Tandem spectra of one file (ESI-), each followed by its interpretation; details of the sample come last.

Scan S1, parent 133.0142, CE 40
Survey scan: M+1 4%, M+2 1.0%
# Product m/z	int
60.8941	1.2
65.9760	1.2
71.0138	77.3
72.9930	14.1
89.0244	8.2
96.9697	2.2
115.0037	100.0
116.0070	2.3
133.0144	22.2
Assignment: The ion is C4H5O5-. Likely class: Hydroxy acids and derivatives. (p = 1.00). Retention 38 s.
Peak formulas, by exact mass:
  71.0138 = C3H3O2- (loss of CH2O3)
  72.9930 = C2HO3- (loss of C2H4O2)
  89.0244 = C3H5O3- (loss of CO2)
  115.0037 = C4H3O4- (loss of H2O)
  133.0144 = C4H5O5- (precursor)

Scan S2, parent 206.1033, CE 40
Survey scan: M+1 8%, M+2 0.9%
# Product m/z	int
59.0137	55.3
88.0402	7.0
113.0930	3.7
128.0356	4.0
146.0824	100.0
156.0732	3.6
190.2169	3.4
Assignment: Best ion formula, uncertain: C8H16NO5-. (p = 0.89). Retention 40 s.
Peak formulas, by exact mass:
  59.0137 = C2H3O2- (loss of C6H13NO3)
  88.0402 = C3H6NO2- (loss of C5H10O3)
  146.0824 = C6H12NO3- (loss of C2H4O2)

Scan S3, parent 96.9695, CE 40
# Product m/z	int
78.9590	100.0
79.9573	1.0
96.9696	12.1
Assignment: The ion is H2O4P-. May be an in-source fragment. (p = 0.94). Retention 36 s.
Peak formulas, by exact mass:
  78.9590 = O3P- (loss of H2O)
  96.9696 = H2O4P- (precursor)

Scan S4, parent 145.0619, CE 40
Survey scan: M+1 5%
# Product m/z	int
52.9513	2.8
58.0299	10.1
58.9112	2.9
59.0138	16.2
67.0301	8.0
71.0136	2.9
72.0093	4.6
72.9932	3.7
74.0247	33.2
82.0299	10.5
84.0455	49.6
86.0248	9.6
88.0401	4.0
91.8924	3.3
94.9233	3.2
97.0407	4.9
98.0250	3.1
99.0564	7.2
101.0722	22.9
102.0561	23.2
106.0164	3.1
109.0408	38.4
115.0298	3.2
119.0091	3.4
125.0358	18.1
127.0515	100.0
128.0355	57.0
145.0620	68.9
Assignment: [M-H]-, C5H10N2O3, NC(=O)CCC(N)C(=O)O, Glutamine [level 2] Ambiguous: Ala-gly (CC(N)C(=O)NCC(=O)O) fits too. (Organic acids and derivatives / Carboxylic acids and derivatives). Retention 39 s.
Peak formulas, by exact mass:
  58.0299 = C2H4NO- (loss of C3H5NO2)
  59.0138 = C2H3O2- (loss of C3H6N2O)
  67.0301 = C3H3N2- (loss of C2H6O3)
  71.0136 = C3H3O2- (loss of C2H6N2O)
  72.0093 = C2H2NO2- (loss of C3H7NO)
  72.9932 = C2HO3- (loss of C3H8N2)
  74.0247 = C2H4NO2- (loss of C3H5NO)
  82.0299 = C4H4NO- (loss of CH5NO2)
  84.0455 = C4H6NO- (loss of CH3NO2)
  86.0248 = C3H4NO2- (loss of C2H5NO)
  97.0407 = C4H5N2O- (loss of CH4O2)
  98.0250 = C4H4NO2- (loss of CH5NO)
  99.0564 = C4H7N2O- (loss of CH2O2)
  101.0722 = C4H9N2O- (loss of CO2)
  102.0561 = C4H8NO2- (loss of HNCO)
  109.0408 = C5H5N2O- (loss of 2 H2O)
  127.0515 = C5H7N2O2- (loss of H2O)
  128.0355 = C5H6NO3- (loss of NH3)
  145.0620 = C5H9N2O3- (precursor)

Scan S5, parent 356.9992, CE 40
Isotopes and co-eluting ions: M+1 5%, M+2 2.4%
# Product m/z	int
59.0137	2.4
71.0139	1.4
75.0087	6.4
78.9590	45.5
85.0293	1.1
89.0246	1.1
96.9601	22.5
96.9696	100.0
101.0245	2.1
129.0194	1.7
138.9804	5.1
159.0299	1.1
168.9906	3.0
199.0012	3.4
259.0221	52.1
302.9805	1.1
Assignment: The ion is C6H15O13P2-. (p = 0.99). Retention 37 s.
Peak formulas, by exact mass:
  75.0087 = C2H3O3-
  78.9590 = O3P-
  96.9696 = H2O4P-
  138.9804 = C2H4O5P-
  259.0221 = C6H12O9P- (loss of H3PO4)

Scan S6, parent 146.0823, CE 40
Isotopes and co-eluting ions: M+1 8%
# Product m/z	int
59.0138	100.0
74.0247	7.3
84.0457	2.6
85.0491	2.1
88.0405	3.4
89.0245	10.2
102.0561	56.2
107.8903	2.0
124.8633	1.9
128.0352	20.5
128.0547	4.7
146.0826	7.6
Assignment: The ion is C6H12NO3-. (p = 0.99). Retention 41 s.
Peak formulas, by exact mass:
  59.0138 = C2H3O2- (loss of C4H9NO)
  74.0247 = C2H4NO2- (loss of C4H8O)
  89.0245 = C3H5O3- (loss of C3H7N)
  102.0561 = C4H8NO2- (loss of C2H4O)
  146.0826 = C6H12NO3- (precursor)

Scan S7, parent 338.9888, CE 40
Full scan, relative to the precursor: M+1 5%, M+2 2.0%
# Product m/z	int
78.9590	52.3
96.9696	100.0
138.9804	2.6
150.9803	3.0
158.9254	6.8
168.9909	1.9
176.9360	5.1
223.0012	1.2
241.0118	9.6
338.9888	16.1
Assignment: Likely formula C6H14O12P2 ([M-H]-, ion C6H13O12P2-). Likely class: Organooxygen compounds. (p = 0.99). Retention 34 s.
Peak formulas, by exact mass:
  78.9590 = O3P-
  96.9696 = H2O4P-
  241.0118 = C6H10O8P- (loss of H3PO4)
  338.9888 = C6H13O12P2- (precursor)
Structure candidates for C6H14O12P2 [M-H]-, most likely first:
  Fosfructose, O=P(O)(O)OCC1OC(O)(COP(=O)(O)O)C(O)C1O, p=30%
  1,6-di-O-phosphono-fructose, O=C(COP(=O)(O)O)C(O)C(O)C(O)COP(=O)(O)O, p=14%
  Fructose 2,6-bisphosphate, O=P(O)(O)OCC1OC(CO)(OP(=O)(O)O)C(O)C1O, p=13%
  not listed, p=43%

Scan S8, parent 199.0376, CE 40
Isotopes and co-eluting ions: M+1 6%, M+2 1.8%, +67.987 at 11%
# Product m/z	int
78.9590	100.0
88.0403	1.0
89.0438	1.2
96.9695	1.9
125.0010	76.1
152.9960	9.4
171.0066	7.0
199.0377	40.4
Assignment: Best ion formula, uncertain: C5H12O6P-. (p = 0.74). Retention 42 s.
Peak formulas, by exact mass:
  78.9590 = O3P- (loss of C5H12O3)
  125.0010 = C2H6O4P- (loss of C3H6O2)
  152.9960 = C3H6O5P- (loss of C2H6O)
  171.0066 = C3H8O6P- (loss of C2H4)
  199.0377 = C5H12O6P- (precursor)

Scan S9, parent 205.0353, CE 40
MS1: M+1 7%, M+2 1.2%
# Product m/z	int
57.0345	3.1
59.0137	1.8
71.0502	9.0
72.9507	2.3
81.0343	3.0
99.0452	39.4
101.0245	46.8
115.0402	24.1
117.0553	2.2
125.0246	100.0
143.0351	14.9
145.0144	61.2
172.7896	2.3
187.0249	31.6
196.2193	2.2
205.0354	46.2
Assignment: The ion is C7H9O7-. Likely class: Carboxylic acids and derivatives. (p = 1.00). Retention 34 s.
Peak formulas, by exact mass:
  71.0502 = C4H7O- (loss of C3H2O6)
  99.0452 = C5H7O2- (loss of C2H2O5)
  101.0245 = C4H5O3- (loss of C3H4O4)
  115.0402 = C5H7O3- (loss of C2H2O4)
  125.0246 = C6H5O3- (loss of CH4O4)
  143.0351 = C6H7O4- (loss of CH2O3)
  145.0144 = C5H5O5- (loss of C2H4O2)
  187.0249 = C7H7O6- (loss of H2O)
  205.0354 = C7H9O7- (precursor)

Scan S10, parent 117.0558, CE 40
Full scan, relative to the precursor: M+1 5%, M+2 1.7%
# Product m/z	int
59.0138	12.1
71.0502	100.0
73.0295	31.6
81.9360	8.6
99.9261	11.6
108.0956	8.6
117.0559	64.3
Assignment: The ion is C5H9O3-. Likely class: Fatty Acyls. (p = 1.00). Retention 56 s.
Peak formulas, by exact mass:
  59.0138 = C2H3O2- (loss of C3H6O)
  71.0502 = C4H7O- (loss of CH2O2)
  73.0295 = C3H5O2- (loss of C2H4O)
  117.0559 = C5H9O3- (precursor)

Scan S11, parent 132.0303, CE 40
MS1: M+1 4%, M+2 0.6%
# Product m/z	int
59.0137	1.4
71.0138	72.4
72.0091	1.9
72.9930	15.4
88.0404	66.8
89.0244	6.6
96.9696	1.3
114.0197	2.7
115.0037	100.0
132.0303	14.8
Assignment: C4H7NO4, seen as [M-H]-; assigned to Aspartic acid, NC(CC(=O)O)C(=O)O. Likely class: Carboxylic acids and derivatives. (p = 0.95). Retention 37 s.
Peak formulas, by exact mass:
  71.0138 = C3H3O2- (loss of CH3NO2)
  72.9930 = C2HO3- (loss of C2H5NO)
  88.0404 = C3H6NO2- (loss of CO2)
  89.0244 = C3H5O3- (loss of HNCO)
  115.0037 = C4H3O4- (loss of NH3)
  132.0303 = C4H6NO4- (precursor)
Structure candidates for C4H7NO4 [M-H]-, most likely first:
  Aspartic acid, NC(CC(=O)O)C(=O)O, p=95%
  not listed, p=5%

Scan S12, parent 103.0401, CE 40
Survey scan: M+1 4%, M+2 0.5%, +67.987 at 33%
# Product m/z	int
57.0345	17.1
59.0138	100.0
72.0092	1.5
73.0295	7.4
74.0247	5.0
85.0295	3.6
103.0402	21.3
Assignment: The ion is C4H7O3-. (p = 1.00). Retention 42 s.
Peak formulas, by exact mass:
  57.0345 = C3H5O- (loss of CH2O2)
  59.0138 = C2H3O2- (loss of C2H4O)
  73.0295 = C3H5O2- (loss of CH2O)
  103.0402 = C4H7O3- (precursor)

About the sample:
Organism or sample type: Mus musculus
Mass spectrometer: Thermo Q Exactive HF hybrid Orbitrap
Study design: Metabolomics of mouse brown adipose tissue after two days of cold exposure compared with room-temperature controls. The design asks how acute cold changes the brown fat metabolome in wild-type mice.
Sample metadata: material: brown adipose tissue; genotype: wild type; treatment: cold exposure 4 C; method: negative mode, BEH C18; time: 2 days
Project: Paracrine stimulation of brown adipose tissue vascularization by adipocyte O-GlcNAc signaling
